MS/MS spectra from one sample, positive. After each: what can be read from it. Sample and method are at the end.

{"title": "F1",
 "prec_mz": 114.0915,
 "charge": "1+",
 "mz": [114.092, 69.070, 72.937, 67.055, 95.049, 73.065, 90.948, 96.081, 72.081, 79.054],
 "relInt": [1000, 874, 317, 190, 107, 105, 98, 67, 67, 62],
 "annotation": ["C6H12NO+ (precursor)", "C5H9+", "", "C5H7+", "", "C4H9O+", "", "C6H10N+", "C4H10N+", "C6H7+"]}
ID: Composition C6H12NO+; not identified further. Eluted at 1.1 min.

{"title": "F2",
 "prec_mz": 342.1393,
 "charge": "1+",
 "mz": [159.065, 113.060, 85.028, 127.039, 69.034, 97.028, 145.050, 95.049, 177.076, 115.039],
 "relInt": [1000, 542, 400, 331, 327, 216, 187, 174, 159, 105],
 "annotation": ["C7H11O4+", "C6H9O2+", "C4H5O2+", "C6H7O3+", "C4H5O+", "C5H5O2+", "C6H9O4+", "C6H7O+", "C7H13O5+", "C5H7O3+"]}
ID: C12H24NO10+; most likely C12H20O10 as [M+NH4]+. No structure assigned. Eluted at 0.3 min.

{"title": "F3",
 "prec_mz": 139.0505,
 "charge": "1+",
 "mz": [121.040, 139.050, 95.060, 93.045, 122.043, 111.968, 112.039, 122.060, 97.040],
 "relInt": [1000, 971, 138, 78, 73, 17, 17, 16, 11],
 "annotation": ["C6H5N2O+", "C6H7N2O2+ (precursor)", "C5H7N2+", "C5H5N2+", "", "", "", "", "C4H5N2O+"]}
ID: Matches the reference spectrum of Urocanic acid. Formula C6H6N2O2, ion [M+H]+, structure O=C(O)C=Cc1c[nH]cn1. (Organoheterocyclic compounds > Azoles). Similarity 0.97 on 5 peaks. Eluted at 0.3 min.

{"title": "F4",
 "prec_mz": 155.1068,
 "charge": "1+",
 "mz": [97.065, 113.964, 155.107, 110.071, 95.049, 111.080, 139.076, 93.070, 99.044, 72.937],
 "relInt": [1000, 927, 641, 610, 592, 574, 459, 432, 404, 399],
 "annotation": ["C6H9O+", "", "C9H15O2+ (precursor)", "", "C6H7O+", "C7H11O+", "C8H11O2+", "C7H9+", "C5H7O2+", ""]}
ID: C9H15O2+; most likely C9H14O2 as [M+H]+. No structure assigned. Eluted at 0.9 min.

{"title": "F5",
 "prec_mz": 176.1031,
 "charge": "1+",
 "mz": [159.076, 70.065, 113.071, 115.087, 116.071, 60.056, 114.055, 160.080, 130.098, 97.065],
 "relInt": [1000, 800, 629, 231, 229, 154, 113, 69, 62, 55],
 "annotation": ["C6H11N2O3+", "C4H8N+", "C5H9N2O+", "C5H11N2O+", "C5H10NO2+ from *CCCC(N)C(=O)O", "", "C5H8NO2+", "", "C5H12N3O+", ""]}
ID: C6H13N3O3, seen as [M+H]+. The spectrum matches Citrulline, O=C(N)NCCCC(N)C(=O)O (MSI level 2). (Carboxylic acids and derivatives). Eluted at 0.3 min.

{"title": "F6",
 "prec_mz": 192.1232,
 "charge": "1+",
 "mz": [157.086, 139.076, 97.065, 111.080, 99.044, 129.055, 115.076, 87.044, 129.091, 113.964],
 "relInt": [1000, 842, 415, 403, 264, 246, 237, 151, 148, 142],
 "annotation": ["C8H13O3+", "C8H11O2+", "C6H9O+", "C7H11O+", "C5H7O2+", "C6H9O3+", "C6H11O2+", "C4H7O2+", "C7H13O2+", ""]}
ID: C8H18NO4+; most likely C8H14O4 as [M+NH4]+. No structure assigned. Eluted at 0.4 min.
Chance of each structure for C8H14O4 [M+NH4]+: Suberic acid, O=C(O)CCCCCCC(=O)O 34%; not listed 66%

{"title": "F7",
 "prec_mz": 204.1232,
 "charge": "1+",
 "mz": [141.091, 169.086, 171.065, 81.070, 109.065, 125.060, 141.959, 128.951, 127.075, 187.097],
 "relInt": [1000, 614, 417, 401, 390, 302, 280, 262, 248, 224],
 "annotation": ["C8H13O2+", "C9H13O3+", "", "C6H9+", "C7H9O+", "C7H9O2+", "", "", "C7H11O2+", "C9H15O4+"]}
ID: C9H18NO4+; most likely C9H14O4 as [M+NH4]+. No structure assigned. Eluted at 0.5 min.

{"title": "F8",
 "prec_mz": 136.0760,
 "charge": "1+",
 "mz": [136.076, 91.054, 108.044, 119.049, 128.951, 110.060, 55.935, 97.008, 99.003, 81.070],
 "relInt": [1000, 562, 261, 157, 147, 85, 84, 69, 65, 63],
 "annotation": ["C8H10NO+ (precursor)", "C7H7+", "C6H6NO+", "C8H7O+", "", "C6H8NO+", "", "", "", "C6H9+"]}
ID: Composition C8H10NO+; not identified further. Eluted at 0.4 min.

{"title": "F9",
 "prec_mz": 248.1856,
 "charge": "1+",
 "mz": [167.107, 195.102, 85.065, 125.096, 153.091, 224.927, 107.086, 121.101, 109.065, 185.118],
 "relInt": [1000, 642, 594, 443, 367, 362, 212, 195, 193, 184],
 "annotation": ["C10H15O2+", "", "C5H9O+", "C8H13O+", "C9H13O2+", "", "C8H11+", "C9H13+", "C7H9O+", "C10H17O3+"]}
ID: C12H26NO4+; most likely C12H22O4 as [M+NH4]+. No structure assigned. Eluted at 1.1 min.

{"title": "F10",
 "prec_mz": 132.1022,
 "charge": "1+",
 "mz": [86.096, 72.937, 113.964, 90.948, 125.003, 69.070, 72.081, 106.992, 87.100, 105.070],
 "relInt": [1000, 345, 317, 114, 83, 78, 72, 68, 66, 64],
 "annotation": ["C5H12N+", "", "", "", "", "C5H9+", "C4H10N+", "", "", ""]}
ID: C6H14NO2+; most likely C6H13NO2 as [M+H]+. No structure assigned. Likely class: Carboxylic acids and derivatives. Eluted at 1.1 min.
Chance of each structure for C6H13NO2 [M+H]+: Leucine, CC(C)CC(N)C(=O)O 29%; Isoleucine, CCC(C)C(N)C(=O)O 12%; Norleucine, CCCCC(N)C(=O)O 5%; not listed 54%

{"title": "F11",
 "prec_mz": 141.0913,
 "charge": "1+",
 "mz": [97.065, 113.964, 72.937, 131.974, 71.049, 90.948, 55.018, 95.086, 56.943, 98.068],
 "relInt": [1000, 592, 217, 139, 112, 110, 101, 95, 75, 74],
 "annotation": ["C6H9O+", "", "", "", "C4H7O+", "", "C3H3O+", "C7H11+", "", ""]}
ID: Composition C8H13O2+; not identified further. Eluted at 1.1 min.
Chance of each structure for C8H12O2 [M+H]+: ethenyl hex-2-enoate, C=COC(=O)C=CCCC 23%; 6-ethenoxyhex-1-en-3-one, C=COCCCC(=O)C=C 7%; CCCC=CC(=O)CC=O (in silico) 5%; 5-oxooct-6-enal, CC=CC(=O)CCCC=O 4%; ethenyl 4-methylpent-2-enoate, C=COC(=O)C=CC(C)C 4%; not listed 57%

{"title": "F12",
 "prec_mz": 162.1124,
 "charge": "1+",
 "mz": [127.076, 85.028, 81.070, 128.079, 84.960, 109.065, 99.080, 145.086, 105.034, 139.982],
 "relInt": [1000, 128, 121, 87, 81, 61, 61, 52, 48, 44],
 "annotation": ["C7H11O2+", "C4H5O2+", "C6H9+", "", "", "C7H9O+", "C6H11O+", "C7H13O3+", "", ""]}
ID: C7H16NO3+; most likely C7H12O3 as [M+NH4]+. No structure assigned. Eluted at 0.6 min.

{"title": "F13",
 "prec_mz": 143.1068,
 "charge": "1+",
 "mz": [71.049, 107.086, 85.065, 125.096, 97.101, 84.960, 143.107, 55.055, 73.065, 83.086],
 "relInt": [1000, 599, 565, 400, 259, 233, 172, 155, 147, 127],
 "annotation": ["C4H7O+", "C8H11+", "C5H9O+", "C8H13O+", "C7H13+", "", "C8H15O2+ (precursor)", "C4H7+", "C4H9O+", "C6H11+"]}
ID: C8H15O2+; most likely C8H14O2 as [M+H]+. No structure assigned. Eluted at 1.0 min.

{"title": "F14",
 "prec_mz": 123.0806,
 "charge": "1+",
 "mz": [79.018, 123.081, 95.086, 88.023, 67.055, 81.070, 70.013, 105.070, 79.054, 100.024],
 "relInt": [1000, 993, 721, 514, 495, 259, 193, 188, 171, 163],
 "annotation": ["C5H3O+", "C8H11O+ (precursor)", "C7H11+", "", "C5H7+", "C6H9+", "", "C8H9+", "C6H7+", ""]}
ID: C8H11O+; most likely C8H10O as [M+H]+. No structure assigned. Eluted at 1.1 min.

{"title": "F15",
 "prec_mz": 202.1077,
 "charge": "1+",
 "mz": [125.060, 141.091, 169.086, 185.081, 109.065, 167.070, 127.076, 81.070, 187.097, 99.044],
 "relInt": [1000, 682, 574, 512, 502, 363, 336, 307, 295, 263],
 "annotation": ["C7H9O2+", "C8H13O2+", "", "C9H13O4+", "C7H9O+", "C9H11O3+", "C7H11O2+", "C6H9+", "", "C5H7O2+"]}
ID: Composition C9H16NO4+; not identified further. Eluted at 0.6 min.

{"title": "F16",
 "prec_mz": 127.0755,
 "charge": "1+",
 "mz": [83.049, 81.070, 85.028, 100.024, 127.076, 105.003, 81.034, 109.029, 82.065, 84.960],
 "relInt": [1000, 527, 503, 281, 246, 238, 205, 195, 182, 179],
 "annotation": ["C5H7O+", "C6H9+", "C4H5O2+", "", "C7H11O2+ (precursor)", "", "C5H5O+", "", "", ""]}
ID: Composition C7H11O2+; not identified further. Eluted at 0.4 min.

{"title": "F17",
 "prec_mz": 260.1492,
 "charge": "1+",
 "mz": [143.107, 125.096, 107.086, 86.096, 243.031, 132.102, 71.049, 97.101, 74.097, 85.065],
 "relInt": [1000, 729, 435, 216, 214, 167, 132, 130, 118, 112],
 "annotation": ["C8H15O2+", "C8H13O+", "C8H11+", "C5H12N+", "", "C6H14NO2+", "C4H7O+", "C7H13+", "C4H12N+", "C5H9O+"]}
ID: Composition C12H22NO5+; not identified further. Eluted at 0.9 min.

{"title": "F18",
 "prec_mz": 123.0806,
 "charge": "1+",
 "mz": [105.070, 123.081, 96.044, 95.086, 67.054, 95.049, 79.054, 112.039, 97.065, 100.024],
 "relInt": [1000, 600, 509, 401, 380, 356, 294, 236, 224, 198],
 "annotation": ["C8H9+", "C8H11O+ (precursor)", "", "C7H11+", "C5H7+", "C6H7O+", "C6H7+", "", "C6H9O+", ""]}
ID: Composition C8H11O+; not identified further. Eluted at 0.5 min.

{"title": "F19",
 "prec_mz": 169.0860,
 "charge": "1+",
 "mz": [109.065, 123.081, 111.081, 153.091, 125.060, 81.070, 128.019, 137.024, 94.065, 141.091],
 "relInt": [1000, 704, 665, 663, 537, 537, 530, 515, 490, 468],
 "annotation": ["C7H9O+", "C8H11O+", "C7H11O+", "", "C7H9O2+", "C6H9+", "", "", "", "C8H13O2+"]}
ID: Precursor ion composition C9H13O3+; no structure assigned. Eluted at 0.5 min.

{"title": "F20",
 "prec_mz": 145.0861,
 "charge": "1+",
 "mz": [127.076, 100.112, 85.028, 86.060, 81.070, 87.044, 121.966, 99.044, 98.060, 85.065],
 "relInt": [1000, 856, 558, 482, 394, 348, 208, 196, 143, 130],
 "annotation": ["C7H11O2+", "", "C4H5O2+", "", "C6H9+", "C4H7O2+", "", "C5H7O2+", "", "C5H9O+"]}
ID: C7H13O3+; most likely C7H12O3 as [M+H]+. No structure assigned. Eluted at 0.4 min.

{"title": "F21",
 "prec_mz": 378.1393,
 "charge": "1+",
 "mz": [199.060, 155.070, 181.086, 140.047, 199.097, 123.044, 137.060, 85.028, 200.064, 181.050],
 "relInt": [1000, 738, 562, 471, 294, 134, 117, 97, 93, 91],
 "annotation": ["C9H11O5+", "C8H11O3+", "C10H13O3+", "C7H8O3+•", "C10H15O4+", "C7H7O2+", "C8H9O2+", "C4H5O2+", "", "C9H9O4+"]}
ID: Glucosyringic acid, COc1cc(C(=O)O)cc(OC)c1OC1OC(CO)C(O)C(O)C1O or a close isomer (C15H20O10, [M+NH4]+). Likely class: Tannins. Eluted at 1.0 min.
Chance of each structure for C15H20O10 [M+NH4]+: Glucosyringic acid, COc1cc(C(=O)O)cc(OC)c1OC1OC(CO)C(O)C(O)C1O 35%; Benzoic acid + 1O, 2MeO, O-Hex, COc1cc(C(=O)OC2OC(CO)C(O)C(O)C2O)cc(OC)c1O 18%; not listed 47%

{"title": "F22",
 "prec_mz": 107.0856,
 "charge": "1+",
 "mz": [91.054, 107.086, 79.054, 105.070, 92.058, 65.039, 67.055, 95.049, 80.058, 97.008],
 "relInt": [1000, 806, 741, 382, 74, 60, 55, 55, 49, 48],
 "annotation": ["C7H7+", "C8H11+ (precursor)", "C6H7+", "", "", "C5H5+", "C5H7+", "", "", ""]}
ID: Composition C8H11+; not identified further. Eluted at 0.9 min.

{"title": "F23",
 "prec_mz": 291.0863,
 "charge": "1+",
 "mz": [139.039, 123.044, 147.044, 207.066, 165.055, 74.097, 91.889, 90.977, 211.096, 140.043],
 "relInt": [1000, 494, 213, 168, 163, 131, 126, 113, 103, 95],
 "annotation": ["C7H7O3+", "C7H7O2+", "C9H7O2+", "C11H11O4+", "C9H9O3+", "", "", "", "", ""]}
ID: Composition C15H15O6+; not identified further. Likely class: Flavonoids. Eluted at 0.6 min.

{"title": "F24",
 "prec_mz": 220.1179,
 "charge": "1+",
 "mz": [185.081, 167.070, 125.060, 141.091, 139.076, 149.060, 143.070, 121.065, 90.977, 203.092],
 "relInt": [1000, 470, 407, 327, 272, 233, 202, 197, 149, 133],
 "annotation": ["C9H13O4+", "C9H11O3+", "C7H9O2+", "C8H13O2+", "C8H11O2+", "C9H9O2+", "C7H11O3+", "C8H9O+", "", "C9H15O5+"]}
ID: Composition C9H18NO5+; not identified further. Eluted at 0.6 min.

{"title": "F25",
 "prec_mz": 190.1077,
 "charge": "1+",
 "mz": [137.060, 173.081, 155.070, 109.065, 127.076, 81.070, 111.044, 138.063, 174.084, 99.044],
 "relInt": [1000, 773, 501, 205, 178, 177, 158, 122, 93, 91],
 "annotation": ["C8H9O2+", "C8H13O4+", "C8H11O3+", "C7H9O+", "C7H11O2+", "C6H9+", "C6H7O2+", "", "", "C5H7O2+"]}
ID: C8H16NO4+; most likely C8H12O4 as [M+NH4]+. No structure assigned. Eluted at 1.3 min.

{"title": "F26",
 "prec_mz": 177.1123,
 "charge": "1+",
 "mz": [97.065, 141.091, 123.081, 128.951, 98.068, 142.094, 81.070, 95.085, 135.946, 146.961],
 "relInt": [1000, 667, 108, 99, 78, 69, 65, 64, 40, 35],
 "annotation": ["C6H9O+", "C8H13O2+", "C8H11O+", "", "", "", "C6H9+", "C7H11+", "", ""]}
ID: C8H17O4+; most likely C8H16O4 as [M+H]+. No structure assigned. Eluted at 0.6 min.
Chance of each structure for C8H16O4 [M+H]+: CC(O)C1(O)CCC(O)OC1C (in silico) 18%; 2,3-Dihydropyrenophorolic acid, CC(O)CCC(O)CCC(=O)O 4%; not listed 78%

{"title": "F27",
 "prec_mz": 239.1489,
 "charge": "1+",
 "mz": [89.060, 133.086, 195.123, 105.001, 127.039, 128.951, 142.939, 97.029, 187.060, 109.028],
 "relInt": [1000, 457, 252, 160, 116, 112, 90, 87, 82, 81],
 "annotation": ["C4H9O2+", "C6H13O3+", "C8H19O5+", "", "C6H7O3+", "", "", "C5H5O2+", "", "C6H5O2+"]}
ID: C10H23O6+; most likely C10H22O6 as [M+H]+. No structure assigned. Eluted at 0.3 min.
Chance of each structure for C10H22O6 [M+H]+: pentaethylene glycol, OCCOCCOCCOCCOCCO 41%; not listed 59%

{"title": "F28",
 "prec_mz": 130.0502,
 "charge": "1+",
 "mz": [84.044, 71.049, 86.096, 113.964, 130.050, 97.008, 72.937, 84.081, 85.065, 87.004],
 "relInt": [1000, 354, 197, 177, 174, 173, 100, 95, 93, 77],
 "annotation": ["C4H6NO+", "C4H7O+", "", "", "C5H8NO3+ (precursor)", "", "", "", "", ""]}
ID: Composition C5H8NO3+; not identified further. Eluted at 0.5 min.
Chance of each structure: 4-hydroxy-2,3-dihydro-1H-pyrrole-2-carboxylic acid, O=C(O)C1CC(O)=CN1 as [M+H]+ 4%; Pyroglutamic acid, O=C1CCC(C(=O)O)N1 as [M+H]+ 4%; glutamic acid, NC(CCC(=O)O)C(=O)O as [M+H-H2O]+ 3%; not listed 89%

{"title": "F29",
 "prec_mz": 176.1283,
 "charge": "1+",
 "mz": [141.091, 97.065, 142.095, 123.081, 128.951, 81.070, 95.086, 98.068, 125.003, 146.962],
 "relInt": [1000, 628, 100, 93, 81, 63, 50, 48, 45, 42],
 "annotation": ["C8H13O2+", "C6H9O+", "", "C8H11O+", "", "C6H9+", "C7H11+", "", "", ""]}
ID: C8H18NO3+; most likely C8H14O3 as [M+NH4]+. No structure assigned. Eluted at 1.1 min.
Chance of each structure for C8H14O3 [M+NH4]+: 5-ethyl-5-[(1R)-1-hydroxyethyl]oxolan-2-one, CCC1(C(C)O)CCC(=O)O1 5%; 4-ethyl-5-oxohexanoic acid, CCC(CCC(=O)O)C(C)=O 5%; 6-(1-hydroxyethyl)-5-methyloxan-2-one, CC(O)C1OC(=O)CCC1C 4%; not listed 86%

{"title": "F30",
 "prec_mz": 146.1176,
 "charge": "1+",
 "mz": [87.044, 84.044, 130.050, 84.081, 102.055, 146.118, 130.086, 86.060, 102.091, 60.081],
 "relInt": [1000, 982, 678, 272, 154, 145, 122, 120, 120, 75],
 "annotation": ["C4H7O2+", "C4H6NO+", "", "C5H10N+", "C4H8NO2+", "C7H16NO2+ (precursor)", "C6H12NO2+", "C4H8NO+", "C5H12NO+", "C3H10N+"]}
ID: Composition C7H16NO2+; not identified further. Eluted at 0.3 min.

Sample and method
Source: Homo sapiens
MS platform: Q Exactive
Study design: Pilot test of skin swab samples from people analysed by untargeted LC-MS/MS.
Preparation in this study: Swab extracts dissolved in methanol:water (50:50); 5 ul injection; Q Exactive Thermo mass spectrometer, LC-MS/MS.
Material: skin swab
Method: Q Exactive, LC-MS/MS
Extract: methanol:water (50:50)
Dataset: CMI Loreal pilot swab samples test
